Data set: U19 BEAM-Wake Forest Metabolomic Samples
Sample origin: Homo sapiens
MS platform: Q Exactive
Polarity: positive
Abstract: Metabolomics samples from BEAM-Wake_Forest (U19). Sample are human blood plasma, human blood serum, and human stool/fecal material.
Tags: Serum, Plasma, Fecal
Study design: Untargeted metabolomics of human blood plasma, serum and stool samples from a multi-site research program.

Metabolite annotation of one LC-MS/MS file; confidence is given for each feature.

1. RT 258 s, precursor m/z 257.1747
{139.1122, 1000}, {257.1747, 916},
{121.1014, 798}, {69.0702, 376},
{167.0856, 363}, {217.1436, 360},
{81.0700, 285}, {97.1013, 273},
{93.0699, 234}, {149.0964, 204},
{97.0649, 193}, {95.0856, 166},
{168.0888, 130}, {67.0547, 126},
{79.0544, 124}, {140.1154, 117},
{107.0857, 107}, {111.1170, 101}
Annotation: The ion is C14H25O4+. Confidence 0.96.
Candidates, with the chance of each: 42% 1-O-methyl 10-O-prop-2-enyl decanedioate, C=CCOC(=O)CCCCCCCCC(=O)OC as [M+H]+; 9% 1,5-dioxacyclohexadecane-6,16-dione, O=C1CCCCCCCCCC(=O)OCCCO1 as [M+H]+; 7% 11-(3-hydroxypropoxy)-11-oxoundecanoic acid, O=C(O)CCCCCCCCCC(=O)OCCCO as [M+H-H2O]+; 4% 2-methyl-1,4-dioxacyclopentadecane-5,15-dione, CC1COC(=O)CCCCCCCCCC(=O)O1 as [M+H]+; 38% none of these
Assigned peaks: m/z 67.0547 C5H7+; m/z 69.0702 C5H9+; m/z 79.0544 C6H7+; m/z 81.0700 C6H9+; m/z 93.0699 C7H9+; m/z 95.0856 C7H11+; m/z 97.0649 C6H9O+; m/z 97.1013 C7H13+; m/z 107.0857 C8H11+; m/z 111.1170 C8H15+; m/z 121.1014 C9H13+; m/z 139.1122 C9H15O+; m/z 217.1436 C11H21O4+ loss of C3H4; m/z 257.1747 precursor

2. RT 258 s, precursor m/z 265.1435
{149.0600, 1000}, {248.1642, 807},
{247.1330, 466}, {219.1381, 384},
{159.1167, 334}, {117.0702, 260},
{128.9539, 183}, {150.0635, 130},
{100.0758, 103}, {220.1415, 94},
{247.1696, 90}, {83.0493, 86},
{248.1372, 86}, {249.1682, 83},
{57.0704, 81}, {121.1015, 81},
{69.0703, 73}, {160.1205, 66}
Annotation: The ion is C15H21O4+. Confidence 1.00.
Assigned peaks: m/z 57.0704 C4H9+; m/z 69.0703 C5H9+; m/z 83.0493 C5H7O+; m/z 117.0702 C9H9+; m/z 121.1015 C9H13+; m/z 149.0600 C9H9O2+; m/z 159.1167 C12H15+; m/z 219.1381 C14H19O2+ loss of CH2O2; m/z 247.1330 C15H19O3+ loss of H2O

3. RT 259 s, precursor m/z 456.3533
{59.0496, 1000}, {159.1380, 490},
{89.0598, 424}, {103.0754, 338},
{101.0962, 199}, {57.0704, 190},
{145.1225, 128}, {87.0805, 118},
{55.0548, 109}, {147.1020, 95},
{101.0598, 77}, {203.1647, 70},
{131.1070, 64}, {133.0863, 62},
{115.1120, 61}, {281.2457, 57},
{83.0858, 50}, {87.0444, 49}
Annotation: Ion C22H50NO8+, likely [M+NH4]+ of C22H46O8; structure open. Confidence 0.97.
Assigned peaks: m/z 55.0548 C4H7+; m/z 57.0704 C4H9+; m/z 59.0496 C3H7O+; m/z 83.0858 C6H11+; m/z 87.0444 C4H7O2+; m/z 87.0805 C5H11O+; m/z 89.0598 C4H9O2+; m/z 101.0598 C5H9O2+; m/z 101.0962 C6H13O+; m/z 103.0754 C5H11O2+; m/z 115.1120 C7H15O+; m/z 131.1070 C7H15O2+; m/z 133.0863 C6H13O3+; m/z 145.1225 C8H17O2+; m/z 147.1020 C7H15O3+; m/z 159.1380 C9H19O2+; m/z 203.1647 C11H23O3+

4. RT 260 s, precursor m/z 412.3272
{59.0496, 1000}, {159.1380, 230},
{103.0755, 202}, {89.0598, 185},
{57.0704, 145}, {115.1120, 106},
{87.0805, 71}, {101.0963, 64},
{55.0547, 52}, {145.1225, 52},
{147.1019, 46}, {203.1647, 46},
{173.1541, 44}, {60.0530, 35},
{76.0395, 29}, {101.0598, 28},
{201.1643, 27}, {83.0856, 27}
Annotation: Ion C20H46NO7+, likely [M+NH4]+ of C20H42O7; structure open. Likely class: Organooxygen compounds. Confidence 0.96.
Assigned peaks: m/z 55.0547 C4H7+; m/z 57.0704 C4H9+; m/z 59.0496 C3H7O+; m/z 87.0805 C5H11O+; m/z 89.0598 C4H9O2+; m/z 101.0963 C6H13O+; m/z 103.0755 C5H11O2+; m/z 115.1120 C7H15O+; m/z 145.1225 C8H17O2+; m/z 147.1019 C7H15O3+; m/z 159.1380 C9H19O2+; m/z 173.1541 C10H21O2+; m/z 203.1647 C11H23O3+

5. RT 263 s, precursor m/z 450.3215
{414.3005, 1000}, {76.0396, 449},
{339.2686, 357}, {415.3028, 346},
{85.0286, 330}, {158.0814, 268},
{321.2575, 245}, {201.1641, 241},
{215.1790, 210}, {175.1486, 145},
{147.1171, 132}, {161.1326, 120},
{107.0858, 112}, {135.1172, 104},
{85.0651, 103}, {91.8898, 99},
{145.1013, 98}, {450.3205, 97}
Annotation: Formula C26H43NO5, ion [M+H]+. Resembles Glycoursodeoxycholic acid (CC(CCC(=O)NCC(=O)O)C1CCC2C3C(O)CC4CC(O)CCC4(C)C3CCC12C) but not peak for peak; possibly an isomer.
Assigned peaks: m/z 76.0396 C2H6NO2+; m/z 85.0651 C5H9O+; m/z 107.0858 C8H11+; m/z 135.1172 C10H15+; m/z 145.1013 C11H13+; m/z 147.1171 C11H15+; m/z 158.0814 C7H12NO3+; m/z 161.1326 C12H17+; m/z 175.1486 C13H19+; m/z 201.1641 C15H21+; m/z 215.1790 C16H23+; m/z 321.2575 C24H33+; m/z 339.2686 C24H35O+; m/z 414.3005 C26H40NO3+ loss of 2 H2O; m/z 450.3205 precursor

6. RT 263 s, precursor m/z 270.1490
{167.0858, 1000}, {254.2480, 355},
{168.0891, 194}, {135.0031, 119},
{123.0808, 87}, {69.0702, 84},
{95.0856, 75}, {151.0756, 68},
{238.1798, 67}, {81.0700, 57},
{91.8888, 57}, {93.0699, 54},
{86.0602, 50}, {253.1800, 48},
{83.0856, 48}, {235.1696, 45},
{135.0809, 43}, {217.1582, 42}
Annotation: The ion is C17H20NO2+. Confidence 0.94.
Candidates for C17H16O2 [M+NH4]+, with the chance of each: 17% benzhydryl 2-methylprop-2-enoate, C=C(C)C(=O)OC(c1ccccc1)c1ccccc1; 5% benzhydryl cyclopropanecarboxylate, O=C(OC(c1ccccc1)c1ccccc1)C1CC1; 5% (4-phenylphenyl)methyl 2-methylprop-2-enoate, C=C(C)C(=O)OCc1ccc(-c2ccccc2)cc1; 5% benzhydryl (Z)-but-2-enoate, CC=CC(=O)OC(c1ccccc1)c1ccccc1; 4% (4-phenylphenyl)methyl but-2-enoate, CC=CC(=O)OCc1ccc(-c2ccccc2)cc1; 64% none of these
Assigned peaks: m/z 69.0702 C5H9+; m/z 81.0700 C6H9+; m/z 83.0856 C6H11+; m/z 93.0699 C7H9+; m/z 95.0856 C7H11+; m/z 123.0808 C8H11O+; m/z 135.0809 C9H11O+; m/z 151.0756 C9H11O2+; m/z 167.0858 C13H11+

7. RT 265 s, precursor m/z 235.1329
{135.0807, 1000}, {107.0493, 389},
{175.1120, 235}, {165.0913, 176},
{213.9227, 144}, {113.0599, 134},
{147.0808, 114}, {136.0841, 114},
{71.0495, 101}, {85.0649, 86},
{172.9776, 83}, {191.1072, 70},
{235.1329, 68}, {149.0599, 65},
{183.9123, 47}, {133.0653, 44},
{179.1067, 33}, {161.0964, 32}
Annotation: The ion is C14H19O3+. Confidence 0.99.
Assigned peaks: m/z 71.0495 C4H7O+; m/z 85.0649 C5H9O+; m/z 107.0493 C7H7O+; m/z 113.0599 C6H9O2+; m/z 133.0653 C9H9O+; m/z 135.0807 C9H11O+; m/z 147.0808 C10H11O+ loss of C4H8O2; m/z 149.0599 C9H9O2+ loss of C5H10O; m/z 165.0913 C10H13O2+ loss of C4H6O; m/z 175.1120 C12H15O+ loss of C2H4O2; m/z 191.1072 C12H15O2+ loss of C2H4O; m/z 235.1329 precursor

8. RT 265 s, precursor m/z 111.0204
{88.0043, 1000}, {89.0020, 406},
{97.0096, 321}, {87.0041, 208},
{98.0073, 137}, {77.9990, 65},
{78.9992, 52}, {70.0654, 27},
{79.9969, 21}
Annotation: No annotation.

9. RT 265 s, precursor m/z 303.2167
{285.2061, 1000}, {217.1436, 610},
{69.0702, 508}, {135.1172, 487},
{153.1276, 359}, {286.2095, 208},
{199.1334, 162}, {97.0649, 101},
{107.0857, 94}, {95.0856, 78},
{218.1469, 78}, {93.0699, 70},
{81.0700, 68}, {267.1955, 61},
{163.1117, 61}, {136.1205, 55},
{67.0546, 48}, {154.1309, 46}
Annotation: Ion C16H31O5+, likely [M+H]+ of C16H30O5; structure open. Confidence 0.99.
Candidates for C16H30O5 [M+H]+, with the chance of each: 18% CC(C)(CO)COC(=O)CCCCCCCCCC(=O)O (in silico); 82% none of these
Assigned peaks: m/z 67.0546 C5H7+; m/z 69.0702 C5H9+; m/z 81.0700 C6H9+; m/z 93.0699 C7H9+; m/z 95.0856 C7H11+; m/z 97.0649 C6H9O+; m/z 107.0857 C8H11+; m/z 135.1172 C10H15+; m/z 153.1276 C10H17O+; m/z 163.1117 C11H15O+; m/z 199.1334 C11H19O3+; m/z 217.1436 C11H21O4+ loss of C5H10O; m/z 267.1955 C16H27O3+ loss of 2 H2O; m/z 285.2061 C16H29O4+ loss of H2O

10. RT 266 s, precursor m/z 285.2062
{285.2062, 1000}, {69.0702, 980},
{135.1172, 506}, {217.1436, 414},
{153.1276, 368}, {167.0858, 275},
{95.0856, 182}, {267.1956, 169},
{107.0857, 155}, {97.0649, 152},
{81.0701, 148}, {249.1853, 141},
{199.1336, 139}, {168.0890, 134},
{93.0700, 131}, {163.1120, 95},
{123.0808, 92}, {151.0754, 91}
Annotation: The ion is C16H29O4+. Confidence 0.99.
Assigned peaks: m/z 69.0702 C5H9+; m/z 81.0701 C6H9+; m/z 93.0700 C7H9+; m/z 95.0856 C7H11+; m/z 97.0649 C6H9O+; m/z 107.0857 C8H11+; m/z 123.0808 C8H11O+; m/z 135.1172 C10H15+; m/z 151.0754 C9H11O2+; m/z 153.1276 C10H17O+; m/z 199.1336 C11H19O3+ loss of C5H10O; m/z 217.1436 C11H21O4+ loss of C5H8; m/z 249.1853 C16H25O2+ loss of 2 H2O; m/z 267.1956 C16H27O3+ loss of H2O; m/z 285.2062 precursor

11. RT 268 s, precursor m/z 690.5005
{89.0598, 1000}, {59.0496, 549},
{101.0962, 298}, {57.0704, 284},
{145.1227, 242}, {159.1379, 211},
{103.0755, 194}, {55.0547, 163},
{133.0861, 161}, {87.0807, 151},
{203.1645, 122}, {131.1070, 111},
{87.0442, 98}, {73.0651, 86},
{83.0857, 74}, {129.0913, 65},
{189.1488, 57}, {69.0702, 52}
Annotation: Ion C33H72NO13+, likely [M+NH4]+ of C33H68O13; structure open. Likely class: Organooxygen compounds. Confidence 0.98.
Assigned peaks: m/z 55.0547 C4H7+; m/z 57.0704 C4H9+; m/z 59.0496 C3H7O+; m/z 69.0702 C5H9+; m/z 73.0651 C4H9O+; m/z 83.0857 C6H11+; m/z 87.0442 C4H7O2+; m/z 87.0807 C5H11O+; m/z 89.0598 C4H9O2+; m/z 101.0962 C6H13O+; m/z 103.0755 C5H11O2+; m/z 129.0913 C7H13O2+; m/z 131.1070 C7H15O2+; m/z 133.0861 C6H13O3+; m/z 145.1227 C8H17O2+; m/z 159.1379 C9H19O2+; m/z 189.1488 C10H21O3+; m/z 203.1645 C11H23O3+

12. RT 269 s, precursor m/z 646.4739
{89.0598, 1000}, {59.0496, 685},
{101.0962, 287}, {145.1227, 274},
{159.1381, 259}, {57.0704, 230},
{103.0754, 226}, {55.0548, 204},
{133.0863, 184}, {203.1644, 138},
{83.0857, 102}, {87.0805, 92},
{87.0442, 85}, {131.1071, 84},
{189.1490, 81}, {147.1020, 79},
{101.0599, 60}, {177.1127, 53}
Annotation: Ion C31H68NO12+, likely [M+NH4]+ of C31H64O12; structure open. Likely class: Organooxygen compounds. Confidence 1.00.
Assigned peaks: m/z 55.0548 C4H7+; m/z 57.0704 C4H9+; m/z 59.0496 C3H7O+; m/z 83.0857 C6H11+; m/z 87.0442 C4H7O2+; m/z 87.0805 C5H11O+; m/z 89.0598 C4H9O2+; m/z 101.0599 C5H9O2+; m/z 101.0962 C6H13O+; m/z 103.0754 C5H11O2+; m/z 131.1071 C7H15O2+; m/z 133.0863 C6H13O3+; m/z 145.1227 C8H17O2+; m/z 147.1020 C7H15O3+; m/z 159.1381 C9H19O2+; m/z 177.1127 C8H17O4+; m/z 189.1490 C10H21O3+; m/z 203.1644 C11H23O3+

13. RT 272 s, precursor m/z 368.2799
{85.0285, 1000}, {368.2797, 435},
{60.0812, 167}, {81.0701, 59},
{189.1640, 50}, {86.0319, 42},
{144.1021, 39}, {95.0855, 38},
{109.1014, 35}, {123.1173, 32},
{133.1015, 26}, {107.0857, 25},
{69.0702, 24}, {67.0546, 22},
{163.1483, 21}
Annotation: The ion is C21H38NO4+. Likely class: Fatty Acyls. Confidence 1.00.
Assigned peaks: m/z 60.0812 C3H10N+; m/z 81.0701 C6H9+; m/z 85.0285 C4H5O2+; m/z 189.1640 C14H21+; m/z 368.2797 precursor

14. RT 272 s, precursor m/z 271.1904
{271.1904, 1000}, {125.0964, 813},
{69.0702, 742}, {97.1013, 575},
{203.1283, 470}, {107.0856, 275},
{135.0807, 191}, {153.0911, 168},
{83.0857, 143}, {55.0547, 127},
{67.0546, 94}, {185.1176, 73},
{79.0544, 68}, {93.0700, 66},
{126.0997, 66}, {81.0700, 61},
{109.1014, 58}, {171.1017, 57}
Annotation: The ion is C15H27O4+. Confidence 0.98.
Assigned peaks: m/z 55.0547 C4H7+; m/z 67.0546 C5H7+; m/z 69.0702 C5H9+; m/z 79.0544 C6H7+; m/z 81.0700 C6H9+; m/z 83.0857 C6H11+; m/z 93.0700 C7H9+; m/z 97.1013 C7H13+; m/z 107.0856 C8H11+; m/z 109.1014 C8H13+; m/z 125.0964 C8H13O+; m/z 135.0807 C9H11O+; m/z 153.0911 C9H13O2+; m/z 171.1017 C9H15O3+; m/z 185.1176 C10H17O3+ loss of C5H10O; m/z 203.1283 C10H19O4+ loss of C5H8; m/z 271.1904 precursor

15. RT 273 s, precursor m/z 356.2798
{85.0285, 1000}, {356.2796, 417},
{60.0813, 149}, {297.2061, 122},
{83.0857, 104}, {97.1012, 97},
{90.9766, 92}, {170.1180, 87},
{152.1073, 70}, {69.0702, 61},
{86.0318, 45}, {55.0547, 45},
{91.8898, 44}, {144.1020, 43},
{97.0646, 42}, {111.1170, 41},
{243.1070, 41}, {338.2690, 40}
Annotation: Lipid: CAR 13:1 (C20H37NO4, [M+H]+).
Assigned peaks: m/z 55.0547 C4H7+; m/z 60.0813 C3H10N+; m/z 69.0702 C5H9+; m/z 83.0857 C6H11+; m/z 85.0285 C4H5O2+; m/z 97.0646 C6H9O+; m/z 97.1012 C7H13+; m/z 111.1170 C8H15+; m/z 144.1020 C7H14NO2+; m/z 152.1073 C9H14NO+; m/z 170.1180 C9H16NO2+; m/z 297.2061 C17H29O4+ loss of C3H9N; m/z 356.2796 precursor

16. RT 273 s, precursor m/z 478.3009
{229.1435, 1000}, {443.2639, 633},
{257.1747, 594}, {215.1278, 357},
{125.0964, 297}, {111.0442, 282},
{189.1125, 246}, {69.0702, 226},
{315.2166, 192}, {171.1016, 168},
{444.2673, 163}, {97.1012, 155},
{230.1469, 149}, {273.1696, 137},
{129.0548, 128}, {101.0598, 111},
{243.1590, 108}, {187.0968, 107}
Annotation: Ion C23H44NO9+, likely [M+NH4]+ of C23H40O9; structure open. Confidence 0.96.
Assigned peaks: m/z 69.0702 C5H9+; m/z 97.1012 C7H13+; m/z 101.0598 C5H9O2+; m/z 111.0442 C6H7O2+; m/z 125.0964 C8H13O+; m/z 129.0548 C6H9O3+; m/z 171.1016 C9H15O3+; m/z 187.0968 C9H15O4+; m/z 189.1125 C9H17O4+; m/z 215.1278 C11H19O4+; m/z 229.1435 C12H21O4+; m/z 243.1590 C13H23O4+; m/z 257.1747 C14H25O4+; m/z 273.1696 C14H25O5+; m/z 315.2166 C17H31O5+; m/z 443.2639 C23H39O8+ loss of H2O + NH3

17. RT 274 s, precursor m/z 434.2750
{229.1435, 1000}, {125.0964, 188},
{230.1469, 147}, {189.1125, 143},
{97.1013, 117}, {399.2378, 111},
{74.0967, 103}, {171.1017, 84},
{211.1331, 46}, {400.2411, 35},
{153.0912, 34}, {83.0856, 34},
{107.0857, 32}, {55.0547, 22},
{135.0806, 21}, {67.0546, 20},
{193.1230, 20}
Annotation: Ion C21H40NO8+, likely [M+NH4]+ of C21H36O8; structure open. Confidence 0.99.
Candidates for C21H36O8 [M+NH4]+, with the chance of each: 49% 9-[2-(8-carboxyoctanoyloxy)propoxy]-9-oxononanoic acid, CC(COC(=O)CCCCCCCC(=O)O)OC(=O)CCCCCCCC(=O)O; 5% O=C(O)CCCCCCCC(=O)OCCCOC(=O)CCCCCCCC(=O)O (in silico); 46% none of these
Assigned peaks: m/z 97.1013 C7H13+; m/z 125.0964 C8H13O+; m/z 171.1017 C9H15O3+; m/z 189.1125 C9H17O4+; m/z 211.1331 C12H19O3+; m/z 229.1435 C12H21O4+; m/z 399.2378 C21H35O7+ loss of H2O + NH3

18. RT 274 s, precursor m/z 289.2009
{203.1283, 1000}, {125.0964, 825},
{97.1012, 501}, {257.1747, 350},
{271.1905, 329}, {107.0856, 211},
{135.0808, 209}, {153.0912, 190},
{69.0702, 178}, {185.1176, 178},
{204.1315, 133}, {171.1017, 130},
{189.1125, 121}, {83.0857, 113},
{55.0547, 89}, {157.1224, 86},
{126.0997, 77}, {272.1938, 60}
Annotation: Ion C15H29O5+, likely [M+H]+ of C15H28O5; structure open. Likely class: Fatty Acyls. Confidence 1.00.
Candidates for C15H28O5 [M+H]+, with the chance of each: 11% COC(=O)CCCCCCCC(=O)OCC(C)(C)CO (in silico); 89% none of these
Assigned peaks: m/z 55.0547 C4H7+; m/z 69.0702 C5H9+; m/z 83.0857 C6H11+; m/z 97.1012 C7H13+; m/z 107.0856 C8H11+; m/z 125.0964 C8H13O+; m/z 135.0808 C9H11O+; m/z 153.0912 C9H13O2+; m/z 157.1224 C9H17O2+; m/z 171.1017 C9H15O3+; m/z 185.1176 C10H17O3+; m/z 189.1125 C9H17O4+; m/z 203.1283 C10H19O4+ loss of C5H10O; m/z 257.1747 C14H25O4+ loss of CH4O; m/z 271.1905 C15H27O4+ loss of H2O

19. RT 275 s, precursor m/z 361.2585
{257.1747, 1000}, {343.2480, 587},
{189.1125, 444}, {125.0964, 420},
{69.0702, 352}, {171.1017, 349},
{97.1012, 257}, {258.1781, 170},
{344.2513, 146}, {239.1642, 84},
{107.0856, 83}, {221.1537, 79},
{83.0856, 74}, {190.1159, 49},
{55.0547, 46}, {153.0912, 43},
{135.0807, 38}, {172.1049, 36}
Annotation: Ion C19H37O6+, likely [M+H]+ of C19H36O6; structure open. Likely class: Fatty Acyls. Confidence 0.99.
Candidates for C19H36O6 [M+H]+, with the chance of each: 8% CC(C)(CO)COC(=O)CCCCCCCC(=O)OCC(C)(C)CO (in silico); 7% bis(5-hydroxypentyl) nonanedioate, O=C(CCCCCCCC(=O)OCCCCCO)OCCCCCO; 85% none of these
Assigned peaks: m/z 55.0547 C4H7+; m/z 69.0702 C5H9+; m/z 83.0856 C6H11+; m/z 97.1012 C7H13+; m/z 107.0856 C8H11+; m/z 125.0964 C8H13O+; m/z 153.0912 C9H13O2+; m/z 171.1017 C9H15O3+; m/z 189.1125 C9H17O4+; m/z 257.1747 C14H25O4+; m/z 343.2480 C19H35O5+ loss of H2O

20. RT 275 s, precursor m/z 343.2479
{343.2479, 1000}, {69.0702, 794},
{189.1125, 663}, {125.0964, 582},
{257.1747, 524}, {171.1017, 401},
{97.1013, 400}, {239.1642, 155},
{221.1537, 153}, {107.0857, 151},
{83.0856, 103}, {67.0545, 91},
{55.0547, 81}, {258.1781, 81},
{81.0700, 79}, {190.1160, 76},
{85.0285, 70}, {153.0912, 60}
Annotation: The ion is C19H35O5+. Confidence 0.97.
Assigned peaks: m/z 55.0547 C4H7+; m/z 67.0545 C5H7+; m/z 69.0702 C5H9+; m/z 81.0700 C6H9+; m/z 83.0856 C6H11+; m/z 85.0285 C4H5O2+; m/z 97.1013 C7H13+; m/z 107.0857 C8H11+; m/z 125.0964 C8H13O+; m/z 153.0912 C9H13O2+; m/z 171.1017 C9H15O3+; m/z 189.1125 C9H17O4+; m/z 239.1642 C14H23O3+; m/z 257.1747 C14H25O4+ loss of C5H10O; m/z 343.2479 precursor

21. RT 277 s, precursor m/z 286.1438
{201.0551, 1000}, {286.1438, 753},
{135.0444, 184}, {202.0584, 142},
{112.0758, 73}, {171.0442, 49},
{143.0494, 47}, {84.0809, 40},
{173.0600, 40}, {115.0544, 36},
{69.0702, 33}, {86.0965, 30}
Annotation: C17H19NO3, seen as [M+H]+. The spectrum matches Piperine, C(=O)(C=CC=Cc1ccc2c(c1)OCO2)N1CCCCC1 (MSI level 2).
Assigned peaks: m/z 69.0702 C5H9+; m/z 84.0809 C5H10N+ tetrahydropyridinium (piperidine type); m/z 86.0965 C5H12N+ (*N1CCCCC1); m/z 112.0758 C6H10NO+ (*C(=O)N1CCCCC1); m/z 115.0544 C9H7+; m/z 135.0444 C8H7O2+; m/z 143.0494 C10H7O+; m/z 171.0442 C11H7O2+; m/z 173.0600 C11H9O2+ (*C=CC=Cc1ccc2c(c1)OCO2); m/z 201.0551 C12H9O3+ (*C(=O)C=CC=Cc1ccc2c(c1)OCO2); m/z 286.1438 precursor

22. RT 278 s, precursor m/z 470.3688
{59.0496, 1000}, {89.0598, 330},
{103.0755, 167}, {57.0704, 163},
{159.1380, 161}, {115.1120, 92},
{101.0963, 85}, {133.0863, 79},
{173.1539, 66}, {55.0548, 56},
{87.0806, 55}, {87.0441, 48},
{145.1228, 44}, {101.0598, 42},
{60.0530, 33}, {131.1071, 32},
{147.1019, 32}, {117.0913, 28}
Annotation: Ion C23H52NO8+, likely [M+NH4]+ of C23H48O8; structure open. Likely class: Organooxygen compounds. Confidence 0.98.
Candidates for C23H48O8 [M+NH4]+, with the chance of each: 8% CCCCOCCCOCCOCCOCCOCCOCCOCCOCCCC (in silico); 4% CCCCCOCCOCCOCCOCCOCCOCCOCCOCCCC; 88% none of these
Assigned peaks: m/z 55.0548 C4H7+; m/z 57.0704 C4H9+; m/z 59.0496 C3H7O+; m/z 87.0441 C4H7O2+; m/z 87.0806 C5H11O+; m/z 89.0598 C4H9O2+; m/z 101.0598 C5H9O2+; m/z 101.0963 C6H13O+; m/z 103.0755 C5H11O2+; m/z 115.1120 C7H15O+; m/z 133.0863 C6H13O3+; m/z 145.1228 C8H17O2+; m/z 159.1380 C9H19O2+; m/z 173.1539 C10H21O2+

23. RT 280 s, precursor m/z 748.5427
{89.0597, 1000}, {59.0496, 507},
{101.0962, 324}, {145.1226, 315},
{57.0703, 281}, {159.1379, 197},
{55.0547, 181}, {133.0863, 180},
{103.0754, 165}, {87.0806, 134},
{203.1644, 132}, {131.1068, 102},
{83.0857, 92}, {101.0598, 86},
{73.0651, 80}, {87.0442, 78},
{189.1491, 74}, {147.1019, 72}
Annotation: Ion C36H78NO14+, likely [M+NH4]+ of C36H74O14; structure open. Likely class: Organooxygen compounds. Confidence 0.94.
Assigned peaks: m/z 55.0547 C4H7+; m/z 57.0703 C4H9+; m/z 59.0496 C3H7O+; m/z 73.0651 C4H9O+; m/z 83.0857 C6H11+; m/z 87.0442 C4H7O2+; m/z 87.0806 C5H11O+; m/z 89.0597 C4H9O2+; m/z 101.0598 C5H9O2+; m/z 101.0962 C6H13O+; m/z 103.0754 C5H11O2+; m/z 131.1068 C7H15O2+; m/z 133.0863 C6H13O3+; m/z 145.1226 C8H17O2+; m/z 147.1019 C7H15O3+; m/z 159.1379 C9H19O2+; m/z 189.1491 C10H21O3+; m/z 203.1644 C11H23O3+

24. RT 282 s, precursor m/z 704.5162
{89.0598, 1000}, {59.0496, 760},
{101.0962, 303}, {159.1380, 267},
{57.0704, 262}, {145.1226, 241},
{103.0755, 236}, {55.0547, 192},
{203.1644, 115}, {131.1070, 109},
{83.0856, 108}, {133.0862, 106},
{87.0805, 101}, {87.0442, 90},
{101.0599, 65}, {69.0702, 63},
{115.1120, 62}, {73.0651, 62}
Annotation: Ion C34H74NO13+, likely [M+NH4]+ of C34H70O13; structure open. Likely class: Organooxygen compounds. Confidence 0.95.
Assigned peaks: m/z 55.0547 C4H7+; m/z 57.0704 C4H9+; m/z 59.0496 C3H7O+; m/z 69.0702 C5H9+; m/z 73.0651 C4H9O+; m/z 83.0856 C6H11+; m/z 87.0442 C4H7O2+; m/z 87.0805 C5H11O+; m/z 89.0598 C4H9O2+; m/z 101.0599 C5H9O2+; m/z 101.0962 C6H13O+; m/z 103.0755 C5H11O2+; m/z 115.1120 C7H15O+; m/z 131.1070 C7H15O2+; m/z 133.0862 C6H13O3+; m/z 145.1226 C8H17O2+; m/z 159.1380 C9H19O2+; m/z 203.1644 C11H23O3+

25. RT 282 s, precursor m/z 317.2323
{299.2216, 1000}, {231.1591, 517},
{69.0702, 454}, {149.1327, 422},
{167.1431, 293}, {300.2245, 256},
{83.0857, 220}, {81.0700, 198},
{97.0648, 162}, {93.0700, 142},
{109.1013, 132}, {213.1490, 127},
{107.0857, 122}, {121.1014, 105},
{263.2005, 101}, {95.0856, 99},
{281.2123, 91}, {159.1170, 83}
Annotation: Ion C17H33O5+, likely [M+H]+ of C17H32O5; structure open. Confidence 0.98.
Candidates for C17H32O5 [M+H]+, with the chance of each: 21% CC(C)(CO)COC(=O)CCCCCCCCCCC(=O)O (in silico); 5% 12-(5-hydroxypentoxy)-12-oxododecanoic acid, O=C(O)CCCCCCCCCCC(=O)OCCCCCO; 74% none of these
Assigned peaks: m/z 69.0702 C5H9+; m/z 81.0700 C6H9+; m/z 83.0857 C6H11+; m/z 93.0700 C7H9+; m/z 95.0856 C7H11+; m/z 97.0648 C6H9O+; m/z 107.0857 C8H11+; m/z 109.1013 C8H13+; m/z 121.1014 C9H13+; m/z 149.1327 C11H17+; m/z 159.1170 C12H15+; m/z 167.1431 C11H19O+; m/z 213.1490 C12H21O3+; m/z 231.1591 C12H23O4+ loss of C5H10O; m/z 263.2005 C17H27O2+ loss of 3 H2O; m/z 281.2123 C17H29O3+ loss of 2 H2O; m/z 299.2216 C17H31O4+ loss of H2O

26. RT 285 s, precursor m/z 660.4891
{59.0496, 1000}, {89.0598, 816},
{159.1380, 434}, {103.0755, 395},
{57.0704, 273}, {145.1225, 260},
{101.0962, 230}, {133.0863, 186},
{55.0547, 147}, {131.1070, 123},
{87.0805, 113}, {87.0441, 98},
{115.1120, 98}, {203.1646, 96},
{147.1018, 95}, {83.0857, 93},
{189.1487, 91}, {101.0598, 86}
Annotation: Ion C32H70NO12+, likely [M+NH4]+ of C32H66O12; structure open. Confidence 0.98.
Assigned peaks: m/z 55.0547 C4H7+; m/z 57.0704 C4H9+; m/z 59.0496 C3H7O+; m/z 83.0857 C6H11+; m/z 87.0441 C4H7O2+; m/z 87.0805 C5H11O+; m/z 89.0598 C4H9O2+; m/z 101.0598 C5H9O2+; m/z 101.0962 C6H13O+; m/z 103.0755 C5H11O2+; m/z 115.1120 C7H15O+; m/z 131.1070 C7H15O2+; m/z 133.0863 C6H13O3+; m/z 145.1225 C8H17O2+; m/z 147.1018 C7H15O3+; m/z 159.1380 C9H19O2+; m/z 189.1487 C10H21O3+; m/z 203.1646 C11H23O3+

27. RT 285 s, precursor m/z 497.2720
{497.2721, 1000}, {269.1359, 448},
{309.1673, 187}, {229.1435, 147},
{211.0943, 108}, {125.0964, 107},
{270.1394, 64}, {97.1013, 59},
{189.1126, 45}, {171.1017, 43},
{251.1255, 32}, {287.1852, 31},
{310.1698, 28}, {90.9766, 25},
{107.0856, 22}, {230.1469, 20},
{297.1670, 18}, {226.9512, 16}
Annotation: Ion C24H42NaO9+, likely [M+Na]+ of C24H42O9; structure open. Confidence 0.96.
Assigned peaks: m/z 97.1013 C7H13+; m/z 107.0856 C8H11+; m/z 125.0964 C8H13O+; m/z 171.1017 C9H15O3+; m/z 189.1126 C9H17O4+; m/z 211.0943 C9H16NaO4+; m/z 229.1435 C12H21O4+; m/z 251.1255 C12H20NaO4+; m/z 269.1359 C12H22NaO5+; m/z 287.1852 C15H27O5+; m/z 297.1670 C14H26NaO5+; m/z 309.1673 C15H26NaO5+; m/z 497.2721 precursor

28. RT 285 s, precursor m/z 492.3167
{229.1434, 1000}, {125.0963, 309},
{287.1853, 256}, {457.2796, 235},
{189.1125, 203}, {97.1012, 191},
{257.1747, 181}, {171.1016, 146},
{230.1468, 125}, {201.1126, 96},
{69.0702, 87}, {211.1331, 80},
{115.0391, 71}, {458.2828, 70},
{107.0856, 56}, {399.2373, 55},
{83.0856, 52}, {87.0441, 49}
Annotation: Ion C24H46NO9+, likely [M+NH4]+ of C24H42O9; structure open. Confidence 0.95.
Assigned peaks: m/z 69.0702 C5H9+; m/z 83.0856 C6H11+; m/z 87.0441 C4H7O2+; m/z 97.1012 C7H13+; m/z 107.0856 C8H11+; m/z 115.0391 C5H7O3+; m/z 125.0963 C8H13O+; m/z 171.1016 C9H15O3+; m/z 189.1125 C9H17O4+; m/z 201.1126 C10H17O4+; m/z 211.1331 C12H19O3+; m/z 229.1434 C12H21O4+; m/z 257.1747 C14H25O4+; m/z 287.1853 C15H27O5+; m/z 399.2373 C21H35O7+ loss of C3H11NO2; m/z 457.2796 C24H41O8+ loss of H2O + NH3

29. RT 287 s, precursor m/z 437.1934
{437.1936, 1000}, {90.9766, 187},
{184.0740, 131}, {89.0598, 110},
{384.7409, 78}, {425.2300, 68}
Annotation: No confident match or formula.
